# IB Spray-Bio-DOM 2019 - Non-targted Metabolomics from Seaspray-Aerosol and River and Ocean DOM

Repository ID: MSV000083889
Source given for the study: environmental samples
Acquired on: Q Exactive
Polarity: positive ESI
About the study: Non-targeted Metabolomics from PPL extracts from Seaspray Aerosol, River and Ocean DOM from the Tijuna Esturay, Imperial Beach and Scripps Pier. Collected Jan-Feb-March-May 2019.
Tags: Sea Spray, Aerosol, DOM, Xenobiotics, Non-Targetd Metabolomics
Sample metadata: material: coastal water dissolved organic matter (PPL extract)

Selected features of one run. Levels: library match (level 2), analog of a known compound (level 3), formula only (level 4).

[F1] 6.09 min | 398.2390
(103.0755,16)[C5H11O2+] (117.0548,10)[C5H9O3+] (131.0704,100)[C6H11O3+] (189.1124,5)[C9H17O4+]
Annotation: C17H36NO9+; most likely C17H32O9 as [M+NH4]+. No structure assigned. Confidence 0.75.

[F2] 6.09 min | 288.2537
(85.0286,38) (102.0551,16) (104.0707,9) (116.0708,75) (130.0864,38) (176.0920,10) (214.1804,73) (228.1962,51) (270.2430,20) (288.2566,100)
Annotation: Unknown.

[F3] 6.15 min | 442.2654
(87.0443,8)[C4H7O2+] (89.0599,9)[C4H9O2+] (101.0598,5)[C5H9O2+] (103.0392,22)[C4H7O3+] (103.0755,22)[C5H11O2+] (117.0548,58)[C5H9O3+] (131.0705,100)[C6H11O3+] (133.0860,5)[C6H13O3+] (169.1226,7)[C10H17O2+] (175.0970,6)[C8H15O4+]
Annotation: C19H40NO10+; most likely C19H36O10 as [M+NH4]+. No structure assigned. Confidence 0.97.

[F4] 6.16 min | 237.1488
(107.0857,9)[C8H11+] (135.0806,12)[C9H11O+] (159.1171,30)[C12H15+ (loss of C2H6O3)] (163.0755,11)[C10H11O2+ (loss of C4H10O)] (173.1327,11)[C13H17+ (loss of CH2O2 + H2O)] (177.1275,15)[C12H17O+ (loss of C2H4O2)] (181.0861,14)[C10H13O3+ (loss of C4H8)] (191.1431,10)[C13H19O+ (loss of CH2O2)] (219.1382,22)[C14H19O2+ (loss of H2O)] (237.1488,100)[precursor]
Annotation: C14H21O3+; most likely C14H20O3 as [M+H]+. No structure assigned. Confidence 0.89.

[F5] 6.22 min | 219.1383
(105.0700,20)[C8H9+] (119.0857,20)[C9H11+] (131.0858,31)[C10H11+ (loss of C4H8O2)] (145.1014,54)[C11H13+ (loss of C3H6O2)] (159.0807,19)[C11H11O+ (loss of C3H8O)] (159.1171,52)[C12H15+ (loss of C2H4O2)] (173.0964,24)[C12H13O+ (loss of C2H6O)] (173.1327,68)[C13H17+ (loss of CH2O2)] (201.1276,41)[C14H17O+ (loss of H2O)] (219.1377,100)[precursor]
Annotation: The ion is C14H19O2+. Confidence 1.00. Co-elutes with F4, which gives this ion as a fragment: possibly formed in the source.

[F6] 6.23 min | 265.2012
(83.0857,20)[C6H11+] (89.0598,100)[C4H9O2+] (101.0962,56)[C6H13O+] (103.0755,11)[C5H11O2+] (133.0861,13)[C6H13O3+] (145.1224,17)[C8H17O2+] (189.1489,12)[C10H21O3+ (loss of C3H8O2)] (219.1382,12) (247.1336,17) (247.1700,15)
Annotation: C13H29O5+; most likely C13H28O5 as [M+H]+. No structure assigned. Confidence 0.98.

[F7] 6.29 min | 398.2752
(103.0755,12)[C5H11O2+] (115.0755,4)[C6H11O2+] (117.0548,30)[C5H9O3+] (117.0911,16)[C6H13O2+] (131.0705,100)[C6H11O3+] (155.1069,4)[C9H15O2+] (175.1331,6)[C9H19O3+] (189.1125,4)[C9H17O4+] (381.2497,4)[C18H37O8+ (loss of NH3)]
Annotation: C18H40NO8+; most likely C18H36O8 as [M+NH4]+. No structure assigned. Confidence 0.97.

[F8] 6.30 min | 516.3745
(75.0444,54)[C3H7O2+] (99.0806,25)[C6H11O+] (103.0391,100)[C4H7O3+] (113.0598,26)[C6H9O2+] (115.0755,65)[C6H11O2+] (117.0911,51)[C6H13O2+] (133.0861,82)[C6H13O3+] (173.1176,51)[C9H17O3+] (191.1281,42)[C9H19O4+] (516.3732,47)[precursor]
Annotation: C24H54NO10+; most likely C24H50O10 as [M+NH4]+. No structure assigned. Confidence 0.93.

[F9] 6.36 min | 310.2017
(85.0286,100)[C4H5O2+] (93.0700,7)[C7H9+] (103.0391,4)[C4H7O3+] (121.1014,13)[C9H13+] (149.0964,10)[C10H13O+] (167.1069,18)[C10H15O2+] (169.1226,4)[C10H17O2+] (251.1283,22)[C14H19O4+ (loss of C3H9N)] (310.2029,51)[precursor]
Annotation: [M+H]+ of CAR 10:3, C17H27NO4 (rule-based lipid annotation). The chain is known only by its carbons and double bonds.

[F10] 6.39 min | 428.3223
(101.0599,10)[C5H9O2+] (103.0755,100)[C5H11O2+] (115.0755,5)[C6H11O2+] (117.0548,6)[C5H9O3+] (117.0911,56)[C6H13O2+] (161.1175,40)[C8H17O3+] (175.1331,18)[C9H19O3+] (219.1593,9)[C11H23O4+] (233.1751,5)[C12H25O4+] (411.2962,12)[C20H43O8+ (loss of NH3)]
Annotation: C20H46NO8+; most likely C20H42O8 as [M+NH4]+. No structure assigned. Likely class: Glycerolipids. Confidence 0.99.

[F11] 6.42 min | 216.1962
(86.0602,32)[C4H8NO+] (87.0442,37)[C4H7O2+] (130.1592,15)[C8H20N+ (loss of C4H6O2)] (198.1853,6)[C12H24NO+ (loss of H2O)] (216.1960,100)[precursor]
Annotation: The ion is C12H26NO2+. Confidence 1.00.

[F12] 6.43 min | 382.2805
(97.0649,20)[C6H9O+] (115.0755,100)[C6H11O2+] (117.0911,19)[C6H13O2+] (131.0704,5)[C6H11O3+] (173.1174,5)[C9H17O3+] (175.1330,6)[C9H19O3+]
Annotation: C18H40NO7+; most likely C18H36O7 as [M+NH4]+. No structure assigned. Confidence 0.99.
Candidates for C18H36O7 [M+NH4]+, with the chance of each: CC(O)COC(C)COC(C)COC(C)COC(C)COCC1CO1 (in silico), p=7%; CC(O)COC(C)COCC(C)OCC(C)OCC1COC(C)(C)O1, p=4%; CC(=O)COCC(C)OCC(C)OCC(C)OCC(C)OCC(C)O (in silico), p=3%; something else, p=86%

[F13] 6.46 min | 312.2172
(81.0701,9)[C6H9+] (85.0286,100)[C4H5O2+] (93.0700,7)[C7H9+] (123.1169,54)[C9H15+] (151.1119,8)[C10H15O+] (169.1225,5)[C10H17O2+] (253.1438,23)[C14H21O4+ (loss of C3H9N)] (312.2179,91)[precursor]
Annotation: Lipid: CAR 10:2 (C17H29NO4, [M+H]+). Double-bond position and branching are not determined.

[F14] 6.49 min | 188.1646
(109.1013,26)[C8H13+ (loss of C2H9NO2)] (110.0602,6) (127.1119,69)[C8H15O+ (loss of C2H7NO)] (170.1542,33)[C10H20NO+ (loss of H2O)] (171.1382,100)[C10H19O2+ (loss of NH3)] (188.1648,39)[precursor]
Annotation: The ion is C10H22NO2+. Confidence 1.00.

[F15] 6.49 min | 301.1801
(97.0649,33)[C6H9O+] (121.0648,100)[C8H9O+] (135.0805,29)[C9H11O+] (147.0805,50)[C10H11O+] (149.0962,35)[C10H13O+] (173.0962,42)[C12H13O+] (187.1118,26)[C13H15O+] (265.1590,31)[C19H21O+ (loss of 2 H2O)] (283.1696,81)[C19H23O2+ (loss of H2O)] (301.1798,42)[precursor]
Annotation: C19H25O3+; most likely C19H24O3 as [M+H]+. No structure assigned. Confidence 0.98.
Candidates for C19H24O3 [M+H]+, with the chance of each: CC12C=CC(=O)C=C1CCC1C2C(O)CC2(C)C(=O)CCC12, p=15%; CC12C=CC(=O)CC1=CC(O)C1C2CCC2(C)C(=O)CCC12, p=4%; CC12C=CC(=O)C=C1CCC1C2CC(O)C2(C)C(=O)CCC12, p=3%; 14-Hydroxyandrosta-1,4-diene-3,17-dione, CC12C=CC(=O)C=C1CCC1C2CCC2(C)C(=O)CCC12O, p=3%; something else, p=75%

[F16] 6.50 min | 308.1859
(85.0286,100)[C4H5O2+] (123.0442,5)[C7H7O2+] (147.0806,28)[C10H11O+] (165.0912,21)[C10H13O2+] (249.1125,34)[C14H17O4+ (loss of C3H9N)] (308.1865,43)[precursor]
Annotation: The ion is C17H26NO4+. Confidence 1.00.

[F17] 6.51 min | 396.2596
(103.0755,12)[C5H11O2+] (115.0755,12)[C6H11O2+] (131.0704,100)[C6H11O3+]
Annotation: Tentative composition C18H38NO8+. Confidence 0.65.

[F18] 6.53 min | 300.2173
(85.0286,100)[C4H5O2+] (111.1170,11)[C8H15+] (139.1119,18)[C9H15O+] (241.1437,16)[C13H21O4+ (loss of C3H9N)] (265.1439,4) (283.1541,7) (300.2182,41)[precursor]
Annotation: [M+H]+ of CAR 9:1, C16H29NO4 (rule-based lipid annotation).

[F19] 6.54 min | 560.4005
(87.0443,18)[C4H7O2+] (89.0599,95)[C4H9O2+] (101.0598,30)[C5H9O2+] (103.0755,81)[C5H11O2+] (117.0912,17)[C6H13O2+] (131.0706,22)[C6H11O3+] (133.0861,36)[C6H13O3+] (147.1017,42)[C7H15O3+] (161.1180,22)[C8H17O3+] (560.3998,100)[precursor]
Annotation: C26H58NO11+; most likely C26H54O11 as [M+NH4]+. No structure assigned. Confidence 0.95.

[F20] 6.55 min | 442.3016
(87.0442,7)[C4H7O2+] (89.0599,6)[C4H9O2+] (101.0599,7)[C5H9O2+] (103.0755,9)[C5H11O2+] (117.0548,100)[C5H9O3+] (117.0911,10)[C6H13O2+] (131.0704,47)[C6H11O3+] (175.0968,7)[C8H15O4+]
Annotation: C20H44NO9+; most likely C20H40O9 as [M+NH4]+. No structure assigned. Confidence 0.94.

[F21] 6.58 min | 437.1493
(180.0810,9)[C13H10N+] (192.0816,9)[C14H10N+] (206.0842,7) (207.0920,100)[C14H11N2+] (235.0981,10)[C14H11N4+] (258.1031,7)[C17H12N3+] (313.1451,7)[C20H17N4+] (333.0906,9)[C19H14ClN4+] (355.1557,8)[C22H19N4O+ (loss of H3ClN2O)] (391.1325,18)
Annotation: Tentative: Losartan carboxylic acid (C22H21ClN6O2, [M+H]+), n1c(Cl)c(C(=O)O)n(Cc2ccc(-c3ccccc3-c3nn[nH]n3)cc2)c1CCCC, or a close isomer.

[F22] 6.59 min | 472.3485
(87.0443,9)[C4H7O2+] (89.0599,100)[C4H9O2+] (103.0392,46)[C4H7O3+] (103.0755,13)[C5H11O2+] (115.0756,5)[C6H11O2+] (117.0913,8)[C6H13O2+] (131.0708,5)[C6H11O3+] (147.1019,36)[C7H15O3+] (205.1438,13)[C10H21O4+] (472.3509,10)[precursor]
Annotation: C22H50NO9+; most likely C22H46O9 as [M+NH4]+. No structure assigned. Likely class: Organooxygen compounds. Confidence 0.97.

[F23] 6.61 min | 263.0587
(210.0791,14)[C13H10N2O+•] (245.0480,81)[C13H10ClN2O+ (loss of H2O)] (263.0586,100)[precursor]
Annotation: [M+H]+ of C13H11ClN2O2: Clonixin, Cc1c(Cl)cccc1Nc1ncccc1C(=O)O, or an isomer much like it. Confidence 0.96.
Candidates for C13H11ClN2O2 [M+H]+, with the chance of each: Clonixin, Cc1c(Cl)cccc1Nc1ncccc1C(=O)O, p=49%; something else, p=51%

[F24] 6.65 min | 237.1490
(135.0806,7)[C9H11O+] (159.1171,27)[C12H15+ (loss of C2H6O3)] (163.0756,9)[C10H11O2+ (loss of C4H10O)] (173.1328,8)[C13H17+ (loss of CH2O2 + H2O)] (177.1276,12)[C12H17O+ (loss of C2H4O2)] (181.0862,12) (191.1432,10)[C13H19O+ (loss of CH2O2)] (219.0657,10) (219.1383,18)[C14H19O2+ (loss of H2O)] (237.1489,100)[precursor]
Annotation: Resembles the [M+H]+ spectrum of parthenolide (C=C1C(=O)OC2C1CCC(C)=CCCC1(C)OC21, m/z 249.1485); the precursor differs by -C. That gives C14H20O3 ([M+H]+). Treat the relationship as a lead only.

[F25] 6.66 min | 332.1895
(81.0702,31)[C6H9+] (95.0857,35)[C7H11+] (173.1328,67)[C13H17+] (191.1433,35)[C13H19O+] (201.1276,45)[C14H17O+] (207.1134,37) (219.1384,100)[C14H19O2+] (237.1489,69)[C14H21O3+ (loss of C2H9NOS)] (255.1595,93)[C14H23O4+ (loss of C2H7NS)] (315.1627,40)[C16H27O4S+ (loss of NH3)]
Annotation: The ion is C16H30NO4S+. Confidence 0.90.

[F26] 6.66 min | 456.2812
(87.0443,18)[C4H7O2+] (89.0598,7)[C4H9O2+] (103.0392,25)[C4H7O3+] (115.0756,9)[C6H11O2+] (117.0548,100)[C5H9O3+] (117.0912,7)[C6H13O2+] (131.0705,42)[C6H11O3+] (133.0862,5)[C6H13O3+] (169.1224,7)[C10H17O2+] (175.0969,7)[C8H15O4+]
Annotation: C20H42NO10+; most likely C20H38O10 as [M+NH4]+. No structure assigned. Likely class: Carboxylic acids and derivatives. Confidence 0.94.

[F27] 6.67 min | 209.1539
(107.0856,12)[C8H11+] (109.1013,100)[C8H13+] (121.1013,12)[C9H13+ (loss of C4H8O2)] (135.0806,7)[C9H11O+ (loss of C4H10O)] (149.0964,6)[C10H13O+ (loss of C3H8O)] (149.1327,12)[C11H17+ (loss of C2H4O2)] (151.1119,28)[C10H15O+ (loss of C3H6O)] (173.1327,7)[C13H17+ (loss of 2 H2O)] (191.1432,27)[C13H19O+ (loss of H2O)] (209.1515,7)[precursor]
Annotation: The ion is C13H21O2+. Confidence 1.00.

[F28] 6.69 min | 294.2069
(85.1014,1)[C6H13+] (139.1119,4)[C9H15O+] (141.0700,2)[C11H9+] (157.1226,2)[C9H17O2+] (165.0787,1) (208.0972,1)[C11H14NO3+ (loss of C6H14)] (209.1049,15)[C11H15NO3+•] (222.1857,21)[C14H24NO+ (loss of C3H4O2)] (250.1806,10)[C15H24NO2+ (loss of C2H4O)] (294.2069,100)[precursor]
Annotation: The ion is C17H28NO3+. Confidence 0.99.

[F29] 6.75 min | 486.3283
(89.0599,7)[C4H9O2+] (103.0392,100)[C4H7O3+] (103.0754,4)[C5H11O2+] (117.0548,13)[C5H9O3+] (117.0912,8)[C6H13O2+] (131.0706,7)[C6H11O3+] (133.0861,6)[C6H13O3+] (161.0813,6)[C7H13O4+] (169.1227,13)[C10H17O2+]
Annotation: C22H48NO10+; most likely C22H44O10 as [M+NH4]+. No structure assigned. Likely class: Carboxylic acids and derivatives. Confidence 0.95.

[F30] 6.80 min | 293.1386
(203.0706,10)[C12H11O3+ (loss of C4H10O2)] (205.0863,15)[C12H13O3+ (loss of C4H8O2)] (215.0706,19)[C13H11O3+ (loss of C3H10O2)] (221.0813,100)[C12H13O4+ (loss of C4H8O)] (229.1232,8)[C15H17O2+ (loss of CH2O2 + H2O)] (231.1384,8)[C15H19O2+ (loss of CH2O3)] (233.0813,67)[C13H13O4+ (loss of C3H8O)] (257.1176,32)[C16H17O3+ (loss of 2 H2O)] (275.1284,98)[C16H19O4+ (loss of H2O)] (293.1387,27)[precursor]
Annotation: C16H21O5+; most likely C16H20O5 as [M+H]+. No structure assigned. Confidence 0.80.
